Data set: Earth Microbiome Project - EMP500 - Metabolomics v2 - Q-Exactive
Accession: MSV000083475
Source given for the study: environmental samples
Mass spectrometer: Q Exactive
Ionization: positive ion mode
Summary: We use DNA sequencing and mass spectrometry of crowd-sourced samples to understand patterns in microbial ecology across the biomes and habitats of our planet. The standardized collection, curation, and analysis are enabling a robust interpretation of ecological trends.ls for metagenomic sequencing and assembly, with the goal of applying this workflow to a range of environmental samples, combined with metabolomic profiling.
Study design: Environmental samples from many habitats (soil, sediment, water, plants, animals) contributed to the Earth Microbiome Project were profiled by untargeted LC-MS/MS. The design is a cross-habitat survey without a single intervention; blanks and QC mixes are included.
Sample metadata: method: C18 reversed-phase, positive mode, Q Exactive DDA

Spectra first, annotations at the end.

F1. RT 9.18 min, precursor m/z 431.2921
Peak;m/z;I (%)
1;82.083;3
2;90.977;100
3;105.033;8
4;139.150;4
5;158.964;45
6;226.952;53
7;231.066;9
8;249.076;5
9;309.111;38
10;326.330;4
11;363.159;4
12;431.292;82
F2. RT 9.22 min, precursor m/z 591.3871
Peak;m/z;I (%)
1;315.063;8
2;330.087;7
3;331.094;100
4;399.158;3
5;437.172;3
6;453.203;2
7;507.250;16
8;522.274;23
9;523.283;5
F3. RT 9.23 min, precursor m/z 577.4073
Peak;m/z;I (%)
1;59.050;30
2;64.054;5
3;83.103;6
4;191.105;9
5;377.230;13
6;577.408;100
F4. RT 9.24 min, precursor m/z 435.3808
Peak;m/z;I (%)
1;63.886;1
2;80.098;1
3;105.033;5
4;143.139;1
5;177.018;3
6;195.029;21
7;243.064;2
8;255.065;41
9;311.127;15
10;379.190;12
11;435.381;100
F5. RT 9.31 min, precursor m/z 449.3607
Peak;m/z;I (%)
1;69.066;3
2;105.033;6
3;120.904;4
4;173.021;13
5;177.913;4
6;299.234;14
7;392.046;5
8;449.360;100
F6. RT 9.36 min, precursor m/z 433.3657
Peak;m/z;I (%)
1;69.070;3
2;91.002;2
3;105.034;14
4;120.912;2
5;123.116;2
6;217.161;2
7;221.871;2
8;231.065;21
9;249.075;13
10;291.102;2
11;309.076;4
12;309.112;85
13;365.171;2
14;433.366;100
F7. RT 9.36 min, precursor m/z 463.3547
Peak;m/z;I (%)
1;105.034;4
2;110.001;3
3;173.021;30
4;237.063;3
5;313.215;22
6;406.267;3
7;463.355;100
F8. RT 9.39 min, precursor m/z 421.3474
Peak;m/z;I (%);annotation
1;81.070;10;C6H9+
2;95.086;22;C7H11+
3;107.085;11;C8H11+
4;109.101;14;C8H13+
5;119.086;9;C9H11+
6;121.101;17;
7;133.101;7;C10H13+
8;135.117;12;C10H15+
9;147.117;8;C11H15+
10;149.133;9;C11H17+
11;159.117;10;C12H15+
12;161.097;8;C11H13O+
13;161.133;8;C12H17+
14;173.133;34;C13H17+
15;175.148;18;C13H19+
16;191.180;12;C14H23+
17;217.159;100;C15H21O+
18;421.347;37;C30H45O+ precursor
F9. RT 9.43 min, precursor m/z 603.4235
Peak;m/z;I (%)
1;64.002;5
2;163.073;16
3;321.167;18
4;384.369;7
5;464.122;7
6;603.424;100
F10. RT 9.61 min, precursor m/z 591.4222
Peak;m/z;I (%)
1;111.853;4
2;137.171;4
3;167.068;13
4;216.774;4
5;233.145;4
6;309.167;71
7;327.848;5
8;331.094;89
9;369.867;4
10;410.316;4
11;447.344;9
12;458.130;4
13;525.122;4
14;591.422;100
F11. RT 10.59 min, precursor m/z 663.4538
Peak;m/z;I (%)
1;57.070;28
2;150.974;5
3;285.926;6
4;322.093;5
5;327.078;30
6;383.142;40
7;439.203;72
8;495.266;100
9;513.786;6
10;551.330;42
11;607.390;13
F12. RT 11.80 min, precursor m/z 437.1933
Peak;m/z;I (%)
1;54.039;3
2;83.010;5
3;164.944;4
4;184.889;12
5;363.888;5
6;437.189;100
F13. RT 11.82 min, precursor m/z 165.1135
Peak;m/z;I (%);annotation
1;59.061;5;C2H7N2+
2;66.034;6;C4H4N+
3;83.060;26;C4H7N2+
4;107.060;97;C6H7N2+
5;124.087;45;C6H10N3+
6;148.087;100;C8H10N3+
7;165.113;55;C8H13N4+ precursor
F14. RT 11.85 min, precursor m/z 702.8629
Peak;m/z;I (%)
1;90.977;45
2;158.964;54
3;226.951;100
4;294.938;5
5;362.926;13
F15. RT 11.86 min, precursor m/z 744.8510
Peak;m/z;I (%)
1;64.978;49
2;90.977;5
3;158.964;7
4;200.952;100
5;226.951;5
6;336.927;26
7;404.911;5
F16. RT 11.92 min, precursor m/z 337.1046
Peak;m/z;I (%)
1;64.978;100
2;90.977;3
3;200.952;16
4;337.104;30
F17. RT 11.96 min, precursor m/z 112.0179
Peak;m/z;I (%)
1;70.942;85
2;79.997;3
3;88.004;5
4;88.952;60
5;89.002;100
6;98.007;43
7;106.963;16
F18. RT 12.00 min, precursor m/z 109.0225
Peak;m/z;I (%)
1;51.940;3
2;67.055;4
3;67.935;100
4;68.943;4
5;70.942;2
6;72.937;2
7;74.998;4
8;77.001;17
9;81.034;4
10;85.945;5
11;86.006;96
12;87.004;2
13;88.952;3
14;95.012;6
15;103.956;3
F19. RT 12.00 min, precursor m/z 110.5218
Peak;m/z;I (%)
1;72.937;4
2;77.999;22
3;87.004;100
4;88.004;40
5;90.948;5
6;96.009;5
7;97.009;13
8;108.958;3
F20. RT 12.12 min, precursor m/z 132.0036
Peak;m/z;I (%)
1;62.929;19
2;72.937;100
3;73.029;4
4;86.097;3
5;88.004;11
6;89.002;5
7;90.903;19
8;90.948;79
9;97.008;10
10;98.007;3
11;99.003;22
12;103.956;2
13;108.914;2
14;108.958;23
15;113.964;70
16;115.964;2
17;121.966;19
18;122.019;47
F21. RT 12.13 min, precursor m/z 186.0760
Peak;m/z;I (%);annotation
1;52.066;4;
2;84.045;15;C4H6NO+
3;84.080;4;C5H10N+
4;85.029;77;C4H5O2+
5;98.060;8;C5H8NO+
6;98.887;4;
7;99.044;4;C5H7O2+
8;114.055;100;C5H8NO2+
9;117.047;5;
10;117.959;5;
11;126.055;31;C6H8NO2+
12;126.063;5;
13;127.039;6;C6H7O3+
14;144.066;5;C6H10NO3+
15;161.970;5;
16;168.065;9;C8H10NO3+
17;168.101;5;
18;186.076;55;C8H12NO4+ precursor

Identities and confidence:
F1 (431.2921): No confident match or formula.
F2 (591.3871): Unassigned.
F3 (577.4073): No annotation.
F4 (435.3808): Unassigned.
F5 (449.3607): Unknown.
F6 (433.3657): Unassigned.
F7 (463.3547): Unassigned.
F8 (421.3474): Ion formula C30H45O+; adduct and structure open. Estimated probability 0.98.
F9 (603.4235): Unassigned.
F10 (591.4222): Not annotated.
F11 (663.4538): No confident match or formula.
F12 (437.1933): No confident match or formula.
F13 (165.1135): Ion formula C8H13N4+; adduct and structure open.
F14 (702.8629): No annotation.
F15 (744.8510): No confident match or formula.
F16 (337.1046): Not annotated.
F17 (112.0179): No confident match or formula.
F18 (109.0225): Not annotated.
F19 (110.5218): Not annotated.
F20 (132.0036): Unknown.
F21 (186.0760): Ion formula C8H12NO4+; adduct and structure open.
